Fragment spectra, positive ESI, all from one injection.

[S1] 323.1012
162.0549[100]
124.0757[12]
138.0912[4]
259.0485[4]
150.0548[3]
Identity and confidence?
Best ion formula, uncertain: C18H15N2O4+. Observed at 3.2 min.
Peaks: 162.0549 C9H8NO2+

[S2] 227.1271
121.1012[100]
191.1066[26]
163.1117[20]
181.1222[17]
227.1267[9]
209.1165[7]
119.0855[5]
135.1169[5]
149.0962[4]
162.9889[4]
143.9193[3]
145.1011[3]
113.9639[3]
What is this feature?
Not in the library, but it fragments like 2-Methyl-3-methoxy-4-phenylbutyric acid (COC(Cc1ccccc1)C(C)C(=O)O) offset by +18.0106 = +H2O. Ion formula C12H19O4+. The formula is firmer than the structure. Observed at 3.3 min.
Peaks: 119.0855 C9H11+; 121.1012 C9H13+; 135.1169 C10H15+; 145.1011 C11H13+; 149.0962 C10H13O+; 163.1117 C11H15O+; 181.1222 C11H17O2+; 191.1066 C12H15O2+; 209.1165 C12H17O3+; 227.1267 C12H19O4+ (precursor)

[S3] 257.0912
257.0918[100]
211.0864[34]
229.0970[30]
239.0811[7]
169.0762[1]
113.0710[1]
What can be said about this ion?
C14H13N2O3+; most likely C14H12N2O3 as [M+H]+. No structure assigned. Observed at 3.4 min.
Peaks: 211.0864 C13H11N2O+; 229.0970 C13H13N2O2+; 239.0811 C14H11N2O2+; 257.0918 C14H13N2O3+ (precursor)

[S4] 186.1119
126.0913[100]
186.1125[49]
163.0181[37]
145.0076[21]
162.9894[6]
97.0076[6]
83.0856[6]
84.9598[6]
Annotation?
C9H16NO3+; most likely C9H15NO3 as [M+H]+. No structure assigned. Observed at 3.5 min.
Peaks: 83.0856 C6H11+; 126.0913 C7H12NO+; 186.1125 C9H16NO3+ (precursor)

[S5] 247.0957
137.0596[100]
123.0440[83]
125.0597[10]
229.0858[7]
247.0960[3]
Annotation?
C14H15O4+; most likely C14H14O4 as [M+H]+. No structure assigned. Observed at 3.7 min.
Candidates for C14H14O4 [M+H]+, with the chance of each: 0.14 5-[2-(3,5-dihydroxyphenyl)ethyl]benzene-1,3-diol, Oc1cc(O)cc(CCc2cc(O)cc(O)c2)c1; 0.10 4-[2-(3,5-dihydroxyphenyl)ethyl]benzene-1,3-diol, Oc1cc(O)cc(CCc2ccc(O)cc2O)c1; 0.08 Oc1cc(O)cc(CCc2ccc(O)c(O)c2)c1; 0.68 other
Peaks: 123.0440 C7H7O2+; 125.0597 C7H9O2+; 137.0596 C8H9O2+; 229.0858 C14H13O3+; 247.0960 C14H15O4+ (precursor)

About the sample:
Sample origin: Ceratotherium simum
Mass spectrometer: Q Exactive
Material: feces
Method: LC-MS/MS, Q Exactive, DDA
Extract: 50% methanol
Study: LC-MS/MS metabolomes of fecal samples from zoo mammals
